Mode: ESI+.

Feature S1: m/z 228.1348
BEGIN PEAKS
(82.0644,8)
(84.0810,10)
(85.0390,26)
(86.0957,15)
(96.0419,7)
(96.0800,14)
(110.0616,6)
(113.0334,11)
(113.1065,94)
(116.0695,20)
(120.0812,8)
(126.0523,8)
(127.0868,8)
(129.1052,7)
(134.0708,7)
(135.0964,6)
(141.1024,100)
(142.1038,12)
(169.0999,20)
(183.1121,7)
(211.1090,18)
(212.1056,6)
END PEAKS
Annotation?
Likely formula C10H17N3O3 ([M+H]+, ion C10H18N3O3+). Likely class: Carboxylic acids and derivatives. (p = 0.94). Retention 0.7 min.
Peaks:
- 82.0644 C5H8N+
- 84.0810 C5H10N+
- 85.0390 C3H5N2O+
- 86.0957 C5H12N+
- 96.0800 C6H10N+
- 113.1065 C6H13N2+
- 116.0695 C5H10NO2+
- 120.0812 C8H10N+
- 127.0868 C6H11N2O+
- 134.0708 C7H8N3+ (C3H10O3 lost)
- 141.1024 C7H13N2O+ (C3H5NO2 lost)
- 183.1121 C9H15N2O2+ (CH3NO lost)
Chance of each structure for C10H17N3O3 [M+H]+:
- CC(C)CC1NC(=O)C(CC(N)=O)NC1=O (13%)
- Cordycedipeptide A, CCC(C)C1NC(=O)C(CC(N)=O)NC1=O (13%)
- not listed (74%)

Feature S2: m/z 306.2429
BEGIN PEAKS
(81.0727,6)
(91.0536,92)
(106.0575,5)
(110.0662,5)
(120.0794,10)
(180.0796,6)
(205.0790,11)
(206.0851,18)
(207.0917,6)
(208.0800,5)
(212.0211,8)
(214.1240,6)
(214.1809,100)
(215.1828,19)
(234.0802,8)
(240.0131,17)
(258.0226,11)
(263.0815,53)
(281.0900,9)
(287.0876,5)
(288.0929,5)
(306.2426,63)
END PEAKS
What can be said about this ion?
The ion is C19H32NO2+. (p = 0.99). Retention 4.1 min.
Peaks:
- 91.0536 C7H7+
- 214.1809 C12H24NO2+ (C7H8 lost)
- 306.2426 C19H32NO2+ precursor

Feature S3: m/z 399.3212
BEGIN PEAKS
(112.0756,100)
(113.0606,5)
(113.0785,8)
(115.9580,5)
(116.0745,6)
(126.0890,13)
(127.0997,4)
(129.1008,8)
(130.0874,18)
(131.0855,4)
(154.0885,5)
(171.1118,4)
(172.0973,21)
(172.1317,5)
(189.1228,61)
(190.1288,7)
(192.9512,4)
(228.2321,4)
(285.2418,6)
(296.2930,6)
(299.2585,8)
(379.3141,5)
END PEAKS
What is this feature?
Likely formula C22H42N2O4 ([M+H]+, ion C22H43N2O4+). (p = 0.92). Retention 6.4 min.
Peaks:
- 112.0756 C6H10NO+
- 131.0855 C10H11+
- 171.1118 C8H15N2O2+
- 172.0973 C8H14NO3+
- 189.1228 C8H17N2O3+
- 285.2418 C17H33O3+
- 296.2930 C19H38NO+
- 299.2585 C18H35O3+
Chance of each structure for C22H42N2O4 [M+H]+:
- CCCCCCCCCCCCCC(=O)NCCCCC(NC(C)=O)C(=O)O (in silico) (11%)
- CCCCCCCCCCCCCC(=O)NC(CCCCNC(C)=O)C(=O)O (in silico) (4%)
- not listed (85%)

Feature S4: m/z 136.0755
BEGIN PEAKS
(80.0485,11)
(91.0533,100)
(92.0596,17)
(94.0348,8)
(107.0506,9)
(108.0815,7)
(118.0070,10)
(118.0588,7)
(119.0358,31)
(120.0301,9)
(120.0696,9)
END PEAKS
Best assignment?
The ion is C8H10NO+. (p = 0.99). Retention 1.7 min.
Peaks:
- 80.0485 C5H6N+ (C3H4O lost)
- 91.0533 C7H7+ (CH3NO lost)
- 108.0815 C7H10N+ (CO lost)

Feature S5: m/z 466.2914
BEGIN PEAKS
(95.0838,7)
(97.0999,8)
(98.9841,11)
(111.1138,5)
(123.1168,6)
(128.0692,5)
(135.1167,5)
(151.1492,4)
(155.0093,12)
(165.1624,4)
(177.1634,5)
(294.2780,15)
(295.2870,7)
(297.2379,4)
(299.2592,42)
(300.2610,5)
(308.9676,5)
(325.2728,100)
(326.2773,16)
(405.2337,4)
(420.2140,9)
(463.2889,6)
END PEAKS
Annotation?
Lipid: LPE 17:1 (C22H44NO7P, [M+H]+). Retention 6.3 min.
Peaks:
- 98.9841 H4O4P+
- 123.1168 C9H15+
- 135.1167 C10H15+
- 155.0093 C3H8O5P+
- 177.1634 C13H21+
- 294.2780 C19H36NO+
- 299.2592 C18H35O3+
- 325.2728 C20H37O3+

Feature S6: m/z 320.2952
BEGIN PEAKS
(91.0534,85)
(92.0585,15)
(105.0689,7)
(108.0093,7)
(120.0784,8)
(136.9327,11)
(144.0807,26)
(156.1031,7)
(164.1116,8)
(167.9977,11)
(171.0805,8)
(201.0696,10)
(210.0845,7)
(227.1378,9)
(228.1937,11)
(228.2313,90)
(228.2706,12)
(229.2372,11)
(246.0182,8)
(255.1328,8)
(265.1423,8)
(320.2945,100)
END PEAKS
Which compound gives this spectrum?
The ion is C21H38NO+. Likely class: Benzene and substituted derivatives. (p = 0.94). Retention 4.8 min.
Peaks:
- 91.0534 C7H7+
- 105.0689 C8H9+
- 228.2313 C14H30NO+ (C7H8 lost)
- 320.2945 C21H38NO+ precursor
Chance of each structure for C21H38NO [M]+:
- benzyl-(2-hydroxydodecyl)-dimethylazanium, CCCCCCCCCCC(O)C[N+](C)(C)Cc1ccccc1 (21%)
- not listed (79%)

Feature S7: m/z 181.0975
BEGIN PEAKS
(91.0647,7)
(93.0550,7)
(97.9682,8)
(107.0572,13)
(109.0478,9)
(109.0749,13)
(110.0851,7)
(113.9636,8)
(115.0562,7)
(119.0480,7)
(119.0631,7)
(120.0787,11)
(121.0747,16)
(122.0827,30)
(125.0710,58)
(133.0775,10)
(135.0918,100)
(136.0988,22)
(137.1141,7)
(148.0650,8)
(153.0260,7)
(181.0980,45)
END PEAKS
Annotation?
The ion is C9H13N2O2+. (p = 0.96). Retention 2.3 min.
Peaks:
- 109.0749 C6H9N2+ (C3H4O2 lost)
- 122.0827 C7H10N2+•
- 125.0710 C6H9N2O+ (C3H4O lost)
- 135.0918 C8H11N2+ (CH2O2 lost)
- 136.0988 C8H12N2+•
- 181.0980 C9H13N2O2+ precursor

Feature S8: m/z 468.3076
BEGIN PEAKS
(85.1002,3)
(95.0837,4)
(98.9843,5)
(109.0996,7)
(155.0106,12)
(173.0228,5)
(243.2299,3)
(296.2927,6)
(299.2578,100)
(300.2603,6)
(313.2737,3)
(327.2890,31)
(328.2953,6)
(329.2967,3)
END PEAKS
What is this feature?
LPE 17:0, C22H46NO7P, [M+H]+; lysophosphatidylethanolamine by its class-specific fragments. The spectrum gives chain length, not branching or attachment site. Retention 6.7 min.
Peaks:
- 98.9843 H4O4P+
- 155.0106 C3H8O5P+
- 296.2927 C19H38NO+
- 299.2578 C18H35O3+
- 327.2890 C20H39O3+

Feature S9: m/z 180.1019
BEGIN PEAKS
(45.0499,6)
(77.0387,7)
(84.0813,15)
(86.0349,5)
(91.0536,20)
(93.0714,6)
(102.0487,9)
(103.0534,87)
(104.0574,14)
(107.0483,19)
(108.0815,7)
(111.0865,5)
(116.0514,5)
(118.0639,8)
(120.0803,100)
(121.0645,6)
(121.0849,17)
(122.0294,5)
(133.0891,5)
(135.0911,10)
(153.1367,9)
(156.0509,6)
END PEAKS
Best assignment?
Likely formula C10H13NO2 ([M+H]+, ion C10H14NO2+). (p = 0.93). Retention 1.4 min.
Peaks:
- 77.0387 C6H5+
- 84.0813 C5H10N+ (C5H4O2 lost)
- 91.0536 C7H7+ (C3H7NO2 lost)
- 103.0534 C8H7+ (C2H7NO2 lost)
- 107.0483 C7H7O+ (C3H7NO lost)
- 108.0815 C7H10N+ (C3H4O2 lost)
- 120.0803 C8H10N+ (C2H4O2 lost)
- 121.0645 C8H9O+ (C2H5NO lost)
Chance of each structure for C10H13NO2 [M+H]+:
- Methyl l-phenylalaninate, COC(=O)C(N)Cc1ccccc1 (21%)
- N-(2-hydroxy-2-phenylethyl)acetamide, CC(=O)NCC(O)c1ccccc1 (3%)
- not listed (76%)

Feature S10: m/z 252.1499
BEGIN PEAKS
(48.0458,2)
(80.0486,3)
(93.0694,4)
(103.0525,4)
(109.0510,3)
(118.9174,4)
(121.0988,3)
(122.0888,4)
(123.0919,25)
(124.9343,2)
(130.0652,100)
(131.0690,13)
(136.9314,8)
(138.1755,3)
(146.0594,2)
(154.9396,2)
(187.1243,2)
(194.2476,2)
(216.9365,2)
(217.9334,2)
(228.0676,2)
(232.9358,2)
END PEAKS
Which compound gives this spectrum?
Likely formula C16H17N3 ([M+H]+, ion C16H18N3+). Likely class: Indoles and derivatives. (p = 0.95). Retention 4.9 min.
Peaks:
- 93.0694 C7H9+
- 123.0919 C7H11N2+
- 130.0652 C9H8N+

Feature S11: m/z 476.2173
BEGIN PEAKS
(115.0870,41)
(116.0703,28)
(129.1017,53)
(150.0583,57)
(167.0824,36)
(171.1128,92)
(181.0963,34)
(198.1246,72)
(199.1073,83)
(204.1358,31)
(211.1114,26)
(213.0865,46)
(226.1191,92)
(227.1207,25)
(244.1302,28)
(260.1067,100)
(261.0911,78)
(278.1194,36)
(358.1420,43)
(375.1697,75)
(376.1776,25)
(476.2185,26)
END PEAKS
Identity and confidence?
Likely formula C19H33N5O7S ([M+H]+, ion C19H34N5O7S+). Likely class: Polypeptides. (p = 0.98). Retention 1.0 min.
Peaks:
- 115.0870 C5H11N2O+
- 116.0703 C5H10NO2+
- 129.1017 C6H13N2O+
- 150.0583 C5H12NO2S+
- 171.1128 C8H15N2O2+
- 181.0963 C9H13N2O2+
- 199.1073 C9H15N2O3+
- 213.0865 C9H13N2O4+
- 226.1191 C10H16N3O3+
- 358.1420 C15H24N3O5S+
- 375.1697 C15H27N4O5S+
- 476.2185 C19H34N5O7S+ precursor
Chance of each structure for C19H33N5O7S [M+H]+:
- CSCCC(NC(=O)C(CCC(N)=O)NC(=O)C1CCCN1C(=O)C(N)C(C)O)C(=O)O (in silico) (18%)
- not listed (82%)

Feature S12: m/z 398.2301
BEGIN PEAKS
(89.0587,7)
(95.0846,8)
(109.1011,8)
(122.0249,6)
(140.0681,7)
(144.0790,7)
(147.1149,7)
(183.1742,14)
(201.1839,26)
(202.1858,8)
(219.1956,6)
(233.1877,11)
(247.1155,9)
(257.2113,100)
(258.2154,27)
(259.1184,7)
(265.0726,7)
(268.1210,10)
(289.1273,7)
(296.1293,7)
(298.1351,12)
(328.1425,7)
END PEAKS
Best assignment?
Lipid: LPE 12:0 (C17H36NO7P, [M+H]+). Retention 5.2 min.
Peaks:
- 89.0587 C4H9O2+
- 95.0846 C7H11+
- 109.1011 C8H13+
- 183.1742 C12H23O+
- 201.1839 C12H25O2+
- 219.1956 C12H27O3+
- 257.2113 C15H29O3+

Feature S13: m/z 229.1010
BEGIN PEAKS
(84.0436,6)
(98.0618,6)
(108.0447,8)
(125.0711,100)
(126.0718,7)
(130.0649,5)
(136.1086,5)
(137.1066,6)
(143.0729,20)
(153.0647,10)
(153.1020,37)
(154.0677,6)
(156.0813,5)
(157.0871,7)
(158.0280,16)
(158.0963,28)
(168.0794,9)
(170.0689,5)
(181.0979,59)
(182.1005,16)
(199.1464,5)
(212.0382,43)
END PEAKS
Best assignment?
Likely formula C10H16N2O2S ([M+H]+, ion C10H17N2O2S+). (p = 0.91). Retention 1.9 min.
Peaks:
- 84.0436 C4H6NO+
- 108.0447 C6H6NO+
- 125.0711 C6H9N2O+
- 130.0649 C9H8N+ (CH9NO2S lost)
- 137.1066 C8H13N2+ (C2H4O2S lost)
- 143.0729 C10H9N+•
- 153.0647 C7H9N2O2+ (C3H8S lost)
- 153.1020 C8H13N2O+ (C2H4OS lost)
- 154.0677 C8H12NS+ (C2H5NO2 lost)
- 181.0979 C9H13N2O2+ (CH4S lost)
Chance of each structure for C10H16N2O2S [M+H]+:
- cyclo(methionylpropyl), CSCCC1NC(=O)C2CCCN2C1=O (52%)
- not listed (48%)

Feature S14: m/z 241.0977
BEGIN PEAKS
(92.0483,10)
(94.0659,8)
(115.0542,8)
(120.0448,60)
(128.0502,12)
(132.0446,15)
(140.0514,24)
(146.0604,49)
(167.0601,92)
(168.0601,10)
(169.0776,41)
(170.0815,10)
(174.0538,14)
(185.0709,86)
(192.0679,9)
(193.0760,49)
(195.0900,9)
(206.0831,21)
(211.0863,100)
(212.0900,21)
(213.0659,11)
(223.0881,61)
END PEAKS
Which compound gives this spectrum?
Likely formula C14H12N2O2 ([M+H]+, ion C14H13N2O2+). (p = 0.90). Retention 4.2 min.
Peaks:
- 94.0659 C6H8N+
- 115.0542 C9H7+
- 120.0448 C7H6NO+
- 128.0502 C9H6N+
- 132.0446 C8H6NO+
- 146.0604 C9H8NO+ (C5H5NO lost)
- 167.0601 C11H7N2+ (C3H6O2 lost)
- 174.0538 C10H8NO2+ (C4H5N lost)
- 185.0709 C11H9N2O+ (C3H4O lost)
- 193.0760 C13H9N2+ (CH4O2 lost)
- 206.0831 C14H10N2+•
- 211.0863 C13H11N2O+ (CH2O lost)
- 213.0659 C12H9N2O2+ (C2H4 lost)
Chance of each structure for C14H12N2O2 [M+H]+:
- CCOC(=O)c1cc2c(cn1)[nH]c1ccccc12 (30%)
- 1-Ethoxycarbonyl-beta-carboline, CCOC(=O)c1nccc2c1[nH]c1ccccc12 (9%)
- 3-hydroxy-1-(9H-pyrido[3,4-b]indol-1-yl)propan-1-one, O=C(CCO)c1nccc2c1[nH]c1ccccc12 (in silico) (3%)
- not listed (58%)

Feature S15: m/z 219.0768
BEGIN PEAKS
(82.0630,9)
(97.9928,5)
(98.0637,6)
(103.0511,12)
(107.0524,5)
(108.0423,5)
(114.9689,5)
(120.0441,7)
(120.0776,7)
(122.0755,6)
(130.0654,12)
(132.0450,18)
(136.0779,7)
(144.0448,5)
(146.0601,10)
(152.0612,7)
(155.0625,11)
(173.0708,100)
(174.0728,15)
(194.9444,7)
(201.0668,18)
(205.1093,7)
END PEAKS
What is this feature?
Likely formula C11H10N2O3 ([M+H]+, ion C11H11N2O3+). (p = 0.97). Retention 1.3 min.
Peaks:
- 103.0511 C3H7N2O2+
- 120.0441 C7H6NO+ (C4H5NO2 lost)
- 130.0654 C9H8N+ (C2H3NO3 lost)
- 132.0450 C8H6NO+ (C3H5NO2 lost)
- 144.0448 C9H6NO+ (C2H5NO2 lost)
- 146.0601 C9H8NO+ (C2H3NO2 lost)
- 173.0708 C10H9N2O+ (CH2O2 lost)
- 201.0668 C11H9N2O2+ (H2O lost)
Chance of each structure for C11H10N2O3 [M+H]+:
- O=C(O)CCc1nc2ccccc2c(=O)[nH]1 (38%)
- not listed (62%)

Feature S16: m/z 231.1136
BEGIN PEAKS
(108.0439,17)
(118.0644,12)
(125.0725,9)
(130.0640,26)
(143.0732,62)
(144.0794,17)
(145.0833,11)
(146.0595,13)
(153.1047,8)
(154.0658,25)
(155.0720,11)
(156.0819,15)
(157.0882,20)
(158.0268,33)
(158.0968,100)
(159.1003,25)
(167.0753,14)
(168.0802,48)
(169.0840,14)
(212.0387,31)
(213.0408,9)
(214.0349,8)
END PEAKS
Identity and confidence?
Tentative: Tetrahydroharman-3-carboxylic acid (C13H14N2O2, [M+H]+), CC1NC(C(=O)O)Cc2c1[nH]c1ccccc21, or a close isomer. Compound class: Harmala alkaloids. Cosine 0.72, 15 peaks. Retention 1.8 min.
Peaks:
- 118.0644 C8H8N+
- 130.0640 C9H8N+
- 143.0732 C10H9N+•
- 146.0595 C9H8NO+ (C4H7NO lost)
- 154.0658 C11H8N+ (C2H7NO2 lost)
- 157.0882 C11H11N+•
- 158.0968 C11H12N+ (C2H3NO2 lost)
- 168.0802 C12H10N+ (CH5NO2 lost)

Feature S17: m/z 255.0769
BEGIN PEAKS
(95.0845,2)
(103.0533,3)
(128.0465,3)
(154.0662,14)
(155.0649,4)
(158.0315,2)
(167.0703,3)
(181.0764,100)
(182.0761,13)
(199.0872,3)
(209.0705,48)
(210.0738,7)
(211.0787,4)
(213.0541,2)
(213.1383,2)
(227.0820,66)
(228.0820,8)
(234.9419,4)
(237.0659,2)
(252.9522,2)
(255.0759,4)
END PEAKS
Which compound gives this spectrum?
Likely formula C14H10N2O3 ([M+H]+, ion C14H11N2O3+). (p = 0.97). Retention 4.6 min.
Peaks:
- 181.0764 C12H9N2+ (C2H2O3 lost)
- 209.0705 C13H9N2O+ (CH2O2 lost)
- 227.0820 C13H11N2O2+ (CO lost)
- 255.0759 C14H11N2O3+ precursor
Chance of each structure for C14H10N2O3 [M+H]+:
- 9H-Pyrido(3,4-b)indole-3-carboxylic acid, 1-acetyl-, CC(=O)c1nc(C(=O)O)cc2c1[nH]c1ccccc12 (15%)
- O=C(O)c1cc2c([nH]c3ccccc32)c(C=CO)n1 (in silico) (10%)
- not listed (75%)

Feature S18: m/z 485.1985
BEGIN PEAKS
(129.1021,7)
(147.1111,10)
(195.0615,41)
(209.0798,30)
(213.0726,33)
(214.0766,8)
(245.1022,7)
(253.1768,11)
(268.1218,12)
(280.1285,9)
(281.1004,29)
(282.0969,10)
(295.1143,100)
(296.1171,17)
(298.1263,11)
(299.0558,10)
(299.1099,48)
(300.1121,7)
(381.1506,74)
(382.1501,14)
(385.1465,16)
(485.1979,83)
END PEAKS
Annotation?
Likely formula C21H34O11 ([M+Na]+, ion C21H34NaO11+). Likely class: Carboxylic acids and derivatives. (p = 0.93). Retention 5.2 min.
Peaks:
- 195.0615 C8H12NaO4+
- 209.0798 C11H13O4+
- 213.0726 C8H14NaO5+
- 245.1022 C11H17O6+
- 253.1768 C13H26NaO3+
- 295.1143 C13H20NaO6+
- 299.1099 C12H20NaO7+
- 381.1506 C17H26NaO8+
- 485.1979 C21H34NaO11+ precursor
Chance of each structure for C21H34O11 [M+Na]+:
- COC(=O)CC(C)OC(=O)CC(C)OC(=O)CC(C)OC(=O)CC(C)OC(=O)CC(C)O (in silico) (23%)
- not listed (77%)

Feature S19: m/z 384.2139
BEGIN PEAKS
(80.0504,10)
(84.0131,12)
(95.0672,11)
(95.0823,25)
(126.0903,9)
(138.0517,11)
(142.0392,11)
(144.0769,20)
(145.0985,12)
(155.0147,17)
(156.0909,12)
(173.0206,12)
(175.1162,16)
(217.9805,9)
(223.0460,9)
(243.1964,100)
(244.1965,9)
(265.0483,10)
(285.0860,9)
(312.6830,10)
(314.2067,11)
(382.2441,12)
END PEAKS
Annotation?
Fragments are those of a lysophosphatidylethanolamine. Mass fits LPE 11:0, C16H34NO7P, as [M+H]+. Retention 5.0 min.
Peaks:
- 80.0504 C5H6N+
- 126.0903 C7H12NO+
- 173.0206 C3H10O6P+
- 243.1964 C14H27O3+

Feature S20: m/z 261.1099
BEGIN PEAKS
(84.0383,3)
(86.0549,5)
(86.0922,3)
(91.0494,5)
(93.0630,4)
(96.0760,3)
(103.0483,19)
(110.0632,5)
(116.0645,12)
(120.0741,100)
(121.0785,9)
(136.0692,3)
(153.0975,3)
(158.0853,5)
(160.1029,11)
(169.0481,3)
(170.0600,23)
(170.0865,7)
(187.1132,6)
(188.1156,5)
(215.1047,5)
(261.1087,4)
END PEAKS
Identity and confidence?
Unknown. Retention 2.5 min.

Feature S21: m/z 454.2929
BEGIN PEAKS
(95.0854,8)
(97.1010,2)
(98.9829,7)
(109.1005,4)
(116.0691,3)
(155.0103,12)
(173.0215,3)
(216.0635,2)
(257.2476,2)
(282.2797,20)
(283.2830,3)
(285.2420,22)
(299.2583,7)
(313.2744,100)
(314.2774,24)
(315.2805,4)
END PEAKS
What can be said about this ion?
Level 3: LPE 16:0 | C21H44NO7P | [M+H]+. Retention 6.5 min.
Peaks:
- 95.0854 C7H11+
- 109.1005 C8H13+
- 155.0103 C3H8O5P+
- 282.2797 C18H36NO+
- 285.2420 C17H33O3+
- 299.2583 C18H35O3+
- 313.2744 C19H37O3+

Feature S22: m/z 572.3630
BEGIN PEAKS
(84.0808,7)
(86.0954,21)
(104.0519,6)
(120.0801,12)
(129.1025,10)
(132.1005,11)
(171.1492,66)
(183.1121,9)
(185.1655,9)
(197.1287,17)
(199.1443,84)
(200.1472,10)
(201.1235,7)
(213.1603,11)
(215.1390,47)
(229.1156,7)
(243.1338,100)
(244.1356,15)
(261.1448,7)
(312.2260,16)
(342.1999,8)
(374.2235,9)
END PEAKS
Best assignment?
Likely formula C27H49N5O8 ([M+H]+, ion C27H50N5O8+). Likely class: Carboxylic acids and derivatives. (p = 0.97). Retention 3.8 min.
Peaks:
- 84.0808 C5H10N+
- 86.0954 C5H12N+
- 120.0801 C8H10N+
- 129.1025 C6H13N2O+
- 171.1492 C9H19N2O+
- 183.1121 C9H15N2O2+
- 185.1655 C10H21N2O+
- 197.1287 C10H17N2O2+
- 199.1443 C10H19N2O2+
- 201.1235 C9H17N2O3+
- 213.1603 C11H21N2O2+
- 215.1390 C10H19N2O3+
- 243.1338 C11H19N2O4+
- 261.1448 C11H21N2O5+
- 312.2260 C16H30N3O3+
- 374.2235 C12H32N5O8+

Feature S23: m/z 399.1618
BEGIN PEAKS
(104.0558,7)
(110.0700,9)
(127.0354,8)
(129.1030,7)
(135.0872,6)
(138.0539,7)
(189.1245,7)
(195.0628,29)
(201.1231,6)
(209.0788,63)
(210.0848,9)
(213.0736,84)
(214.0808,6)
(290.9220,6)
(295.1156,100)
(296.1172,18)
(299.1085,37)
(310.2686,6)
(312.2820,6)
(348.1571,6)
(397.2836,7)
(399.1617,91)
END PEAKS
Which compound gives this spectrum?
Likely formula C17H28O9 ([M+Na]+, ion C17H28NaO9+). Likely class: Carboxylic acids and derivatives. (p = 0.94). Retention 4.7 min.
Peaks:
- 189.1245 C11H18NaO+
- 195.0628 C8H12NaO4+
- 209.0788 C9H14NaO4+
- 213.0736 C8H14NaO5+
- 299.1085 C12H20NaO7+
- 399.1617 C17H28NaO9+ precursor
Chance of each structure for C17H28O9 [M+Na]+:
- COC(=O)CC(C)OC(=O)CC(C)OC(=O)CC(C)OC(=O)CC(C)O (in silico) (20%)
- not listed (80%)

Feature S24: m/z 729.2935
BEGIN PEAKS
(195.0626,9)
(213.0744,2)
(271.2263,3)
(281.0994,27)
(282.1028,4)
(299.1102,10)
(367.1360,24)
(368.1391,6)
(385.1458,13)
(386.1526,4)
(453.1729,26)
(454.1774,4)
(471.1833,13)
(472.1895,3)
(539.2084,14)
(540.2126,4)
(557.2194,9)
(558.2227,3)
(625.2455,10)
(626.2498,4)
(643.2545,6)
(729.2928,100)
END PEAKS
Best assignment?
Likely formula C32H50O17 ([M+Na]+, ion C32H50NaO17+). Likely class: Carboxylic acids and derivatives. (p = 0.97). Retention 5.6 min.
Peaks:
- 195.0626 C8H12NaO4+
- 213.0744 C10H13O5+
- 271.2263 C16H31O3+
- 281.0994 C12H18NaO6+
- 299.1102 C12H20NaO7+
- 385.1458 C16H26NaO9+
- 643.2545 C28H44NaO15+ (C4H6O2 lost)
- 729.2928 C32H50NaO17+ precursor
Chance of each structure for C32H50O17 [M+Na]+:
- CC(O)CC(=O)OC(C)CC(=O)OC(C)CC(=O)OC(C)CC(=O)OC(C)CC(=O)OC(C)CC(=O)OC(C)CC(=O)OC(C)CC(=O)O (in silico) (23%)
- not listed (77%)

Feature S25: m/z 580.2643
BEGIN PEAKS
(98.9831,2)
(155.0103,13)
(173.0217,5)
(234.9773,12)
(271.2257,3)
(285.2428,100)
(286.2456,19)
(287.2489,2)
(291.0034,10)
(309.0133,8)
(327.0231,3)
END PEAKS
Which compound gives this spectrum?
The ion is C22H48NO12P2+. Likely class: Glycerophospholipids. (p = 0.91). Retention 5.5 min.
Peaks:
- 155.0103 C3H8O5P+
- 173.0217 C3H10O6P+
- 234.9773 C3H9O8P2+
- 285.2428 C17H33O3+
- 309.0133 C6H15O10P2+

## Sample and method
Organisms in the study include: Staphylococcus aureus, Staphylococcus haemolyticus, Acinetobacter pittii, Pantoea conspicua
Instrument: maXis
Method: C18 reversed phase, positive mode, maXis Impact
Material: bacterial isolate extract
Extract: 50% methanol
Study: Metabolome vs Metagenome Project
